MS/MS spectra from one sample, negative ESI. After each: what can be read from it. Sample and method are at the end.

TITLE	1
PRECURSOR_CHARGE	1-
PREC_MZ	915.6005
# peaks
68.986|21 78.959|178(O3P-) 96.970|172(H2O4P-) 152.995|162(C3H6O5P-) 223.001|144(C6H8O7P-) 234.926|23 241.012|550(C6H10O8P-) 259.023|35(C6H12O9P-)
283.264|44(C18H35O2-) 286.169|21 297.038|95(C9H14O9P-) 305.249|723(C20H33O2-) 311.296|703(C20H39O2-) 333.279|39(C22H37O2-) 447.290|170 609.345|102
613.535|23 915.602|1000(C49H88O13P- (precursor))
ID: Fragments are those of a phosphatidylinositol. Mass fits PI 20:0_20:3, C49H89O13P, as [M-H]-. Double-bond positions are not determined.

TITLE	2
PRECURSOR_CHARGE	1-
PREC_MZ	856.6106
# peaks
62.072|79 78.959|99(O3P-) 90.972|93 96.970|501(H2O4P-) 100.104|83 255.233|461(C16H31O2-) 279.232|380(C18H31O2-) 281.248|363(C18H33O2-)
283.265|200(C18H35O2-) 305.250|1000(C20H33O2-) 307.267|318 308.791|93 321.169|95(C18H25O5-) 333.280|818(C22H37O2-) 756.249|109 796.594|550
ID: C47H87NO10P-; most likely C46H86NO8P as [M+HCOO]-. No structure assigned.

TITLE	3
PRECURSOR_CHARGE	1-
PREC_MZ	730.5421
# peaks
78.067|44 255.233|109(C16H31O2-) 269.249|394(C17H33O2-) 281.249|1000(C18H33O2-)
ID: C40H77NO8P-; most likely C40H78NO8P as [M-H]-. No structure assigned.

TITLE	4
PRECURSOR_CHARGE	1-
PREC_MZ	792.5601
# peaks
83.084|39 90.989|43 140.012|46(C2H7NO4P-) 256.237|83 281.249|266(C18H33O2-) 282.253|244 283.265|812(C18H35O2-) 285.258|308(C21H33-)
329.249|1000(C22H33O2-) 480.312|60(C23H47NO7P-) 598.711|53 732.586|198 792.556|72(C45H79NO8P- (precursor))
ID: phosphatidylethanolamine; PE 18:0_22:5; C45H80NO8P; [M-H]-. Double-bond positions are not determined.

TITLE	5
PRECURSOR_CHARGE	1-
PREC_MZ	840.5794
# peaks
78.959|311(O3P-) 96.970|150(H2O4P-) 152.996|536(C3H6O5P-) 176.913|75 238.187|75 279.234|840(C18H31O2-) 281.249|521(C18H33O2-) 283.265|1000(C18H35O2-)
307.264|372(C20H35O2-) 311.296|322(C20H39O2-) 339.328|111(C22H43O2-) 392.364|100 419.258|182 490.145|94 566.004|101 742.536|180
753.548|320
ID: C46H83NO10P-; most likely C46H84NO10P as [M-H]-. No structure assigned.

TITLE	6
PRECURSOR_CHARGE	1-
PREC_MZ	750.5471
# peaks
59.013|15 78.959|29 140.012|41(C2H7NO4P-) 196.038|39 205.197|17 259.243|72(C19H31-) 303.233|1000(C20H31O2-) 304.237|31
305.249|171(C20H33O2-) 446.304|57(C23H45NO5P-) 462.300|18 464.315|150(C23H47NO6P-) 750.548|102(C43H77NO7P- (precursor))
ID: Composition C43H77NO7P-; not identified further.

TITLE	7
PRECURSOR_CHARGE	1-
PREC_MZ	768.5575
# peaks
78.959|12 140.012|59(C2H7NO4P-) 196.039|29 255.234|66(C16H31O2-) 279.233|36 281.248|89(C18H33O2-) 283.265|373(C18H35O2-) 305.249|1000(C20H33O2-)
306.252|39 307.265|57(C20H35O2-) 333.281|164(C22H37O2-) 480.316|39 700.529|11 768.562|90(C43H79NO8P- (precursor))
ID: Head-group and chain ions give phosphatidylethanolamine: PE 18:0_20:3, C43H80NO8P, [M-H]-. Double-bond positions are not determined.

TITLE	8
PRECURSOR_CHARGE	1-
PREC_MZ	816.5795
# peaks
78.959|277(O3P-) 106.106|35 152.996|528(C3H6O5P-) 255.236|40 279.234|56(C18H31O2-) 281.250|340(C18H33O2-) 283.264|1000(C18H35O2-) 307.264|247(C20H35O2-)
309.280|363(C20H37O2-) 311.296|82(C20H39O2-) 419.256|442(C21H40O6P-) 437.268|138 445.272|52(C23H42O6P-) 466.332|35 729.547|452(C41H78O8P- (loss of C3H5NO2)) 748.011|39
756.599|130
ID: PS 18:0_20:1, C44H84NO10P, [M-H]-; phosphatidylserine by its class-specific fragments.

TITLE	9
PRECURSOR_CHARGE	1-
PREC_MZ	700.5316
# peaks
78.959|13 140.012|15 196.038|16 253.217|375(C16H29O2-) 255.233|161(C16H31O2-) 281.249|1000(C18H33O2-) 282.251|30 418.271|35
436.283|83(C21H43NO6P-) 464.315|17 700.530|132(C39H75NO7P- (precursor))
ID: Composition C39H75NO7P-; not identified further.

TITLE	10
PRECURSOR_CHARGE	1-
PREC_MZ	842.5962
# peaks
78.959|308(O3P-) 91.101|11 96.970|67(H2O4P-) 117.083|14 152.996|502(C3H6O5P-) 171.006|13 281.249|445(C18H33O2-) 283.264|51(C18H35O2-)
307.265|50(C20H35O2-) 309.281|28 337.312|1000(C22H41O2-) 338.315|49 417.242|67(C21H38O6P-) 435.251|16 473.304|333(C25H46O6P-) 491.315|122(C25H48O7P-)
688.135|15 702.940|13 718.045|13 744.558|21 755.563|353 756.562|54 842.593|61(C46H85NO10P- (precursor))
ID: Fragments are those of a phosphatidylserine. Mass fits PS 18:1_22:1, C46H86NO10P, as [M-H]-. Double-bond positions are not determined.

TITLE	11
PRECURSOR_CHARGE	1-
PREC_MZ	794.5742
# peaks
64.089|27 73.053|24 78.959|28 117.987|26 279.233|49(C18H31O2-) 281.249|503(C18H33O2-) 283.263|43(C18H35O2-) 305.250|49
307.266|68(C20H35O2-) 331.264|183(C22H35O2-) 333.280|1000(C22H37O2-) 478.296|33 794.575|145(C45H81NO8P- (precursor))
ID: C45H81NO8P-; most likely C45H82NO8P as [M-H]-. No structure assigned.

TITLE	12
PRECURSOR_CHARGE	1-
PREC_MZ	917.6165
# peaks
152.995|143(C3H6O5P-) 208.178|117 241.013|443(C6H10O8P-) 283.263|173(C18H35O2-) 307.266|124(C20H35O2-) 335.296|497(C22H39O2-) 796.198|109 902.361|125
917.616|1000(C49H90O13P- (precursor))
ID: [M-H]- of PI 18:0_22:2, C49H91O13P (rule-based lipid annotation). Chain lengths come from the fragments; sn-positions and double-bond positions are open.

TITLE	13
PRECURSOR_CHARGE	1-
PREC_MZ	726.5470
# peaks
78.959|20 140.012|28 196.038|36 279.233|478(C18H31O2-) 280.238|16 281.249|347(C18H33O2-) 282.252|18 307.265|1000(C20H35O2-)
308.268|55 418.272|36 436.284|84(C21H43NO6P-) 446.304|16 462.301|19 464.315|25 726.547|138(C41H77NO7P- (precursor))
ID: Composition C41H77NO7P-; not identified further.

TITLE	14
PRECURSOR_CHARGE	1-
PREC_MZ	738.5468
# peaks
102.985|30 140.011|40(C2H7NO4P-) 196.039|51(C5H11NO5P-) 291.233|509(C19H31O2-) 305.249|1000(C20H33O2-) 306.253|31 439.932|33 450.301|132(C22H45NO6P-)
456.381|32 464.316|37 738.544|124(C42H77NO7P- (precursor))
ID: C42H77NO7P-; most likely C42H78NO7P as [M-H]-. No structure assigned.

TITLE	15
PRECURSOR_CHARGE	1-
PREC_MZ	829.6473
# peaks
78.959|330(O3P-) 93.070|44 168.043|507(C4H11NO4P-) 211.250|54 304.152|71(C10H27NO7P-) 335.297|59(C22H39O2-) 473.189|54 769.625|1000(C44H86N2O6P- (loss of C2H4O2))
ID: SM 40:2;O2, C45H89N2O6P, [M+HCOO]-; sphingomyelin by its class-specific fragments.

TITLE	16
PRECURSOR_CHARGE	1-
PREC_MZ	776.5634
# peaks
170.867|79 265.091|75 285.260|143(C21H33-) 329.249|1000(C22H33O2-) 340.791|74 464.315|301(C23H47NO6P-) 558.422|94 584.735|88
776.569|98(C45H79NO7P- (precursor))
ID: C45H79NO7P-; most likely C45H80NO7P as [M-H]-. No structure assigned. Class: Glycerophospholipids.

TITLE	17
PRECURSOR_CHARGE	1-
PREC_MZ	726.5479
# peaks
190.834|57 246.719|51 279.233|1000(C18H31O2-) 281.249|481(C18H33O2-) 307.264|234(C20H35O2-) 392.066|63 445.521|65 726.555|199
ID: C41H77NO7P-; most likely C41H78NO7P as [M-H]-. No structure assigned. Class: Glycerophospholipids.

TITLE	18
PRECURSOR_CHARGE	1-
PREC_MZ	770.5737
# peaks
112.125|12 122.910|11 140.012|41(C2H7NO4P-) 195.912|11 196.038|18 276.847|13 281.249|1000(C18H33O2-) 304.166|12
305.248|13 307.263|14 309.245|25 309.280|697(C20H37O2-) 310.285|15 770.573|102(C43H81NO8P- (precursor))
ID: Head-group and chain ions give phosphatidylethanolamine: PE 18:1_20:1, C43H82NO8P, [M-H]-. Double-bond positions are not determined.

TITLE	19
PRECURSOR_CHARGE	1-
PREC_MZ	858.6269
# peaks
78.950|44 93.117|44 98.901|44 231.069|42 253.218|84(C16H29O2-) 281.249|1000(C18H33O2-) 283.265|343(C18H35O2-) 307.265|809(C20H35O2-)
309.280|442(C20H37O2-) 542.095|46 798.604|431(C45H85NO8P- (loss of C2H4O2)) 803.905|49
ID: [M+HCOO]- of PC 38:2, C46H88NO8P (rule-based lipid annotation). Only the total of carbons and double bonds is known.

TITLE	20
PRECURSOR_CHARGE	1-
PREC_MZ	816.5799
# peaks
59.053|69 63.968|89 72.042|81 78.959|361(O3P-) 84.120|82 125.083|82 152.996|675(C3H6O5P-) 253.217|172(C16H29O2-)
281.248|372(C18H33O2-) 311.296|211(C20H39O2-) 339.327|1000(C22H43O2-) 475.317|133 593.518|106(C37H69O5-) 729.547|452
ID: phosphatidylserine; PS 38:1; C44H84NO10P; [M-H]-.

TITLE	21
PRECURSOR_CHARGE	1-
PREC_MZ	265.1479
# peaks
60.910|6 93.064|7 96.960|269(HO4S-) 265.148|1000(C12H25O4S- (precursor))
ID: Composition C12H25O4S-; not identified further.
Candidates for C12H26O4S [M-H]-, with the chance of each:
- Dodecyl sulfate, CCCCCCCCCCCCOS(=O)(=O)O 0.14
- other 0.86

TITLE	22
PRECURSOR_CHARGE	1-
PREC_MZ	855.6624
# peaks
75.927|105 78.959|128(O3P-) 168.044|565(C4H11NO4P-) 172.199|115 190.913|105 348.109|118 468.011|117 541.627|114
795.642|1000(C46H88N2O6P- (loss of C2H4O2))
ID: sphingomyelin; SM 42:3;O2; C47H91N2O6P; [M+HCOO]-.

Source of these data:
Organism or sample type: Homo sapiens
MS platform: Thermo Q Exactive Orbitrap
Study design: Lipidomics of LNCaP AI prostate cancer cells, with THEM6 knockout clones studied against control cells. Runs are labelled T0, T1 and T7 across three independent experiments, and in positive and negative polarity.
Material: LNCaP AI cells
Extract: butanol-methanol (1:1)
Method: negative polarity, reversed-phase C18
Strain: LNCaP AI
Sample: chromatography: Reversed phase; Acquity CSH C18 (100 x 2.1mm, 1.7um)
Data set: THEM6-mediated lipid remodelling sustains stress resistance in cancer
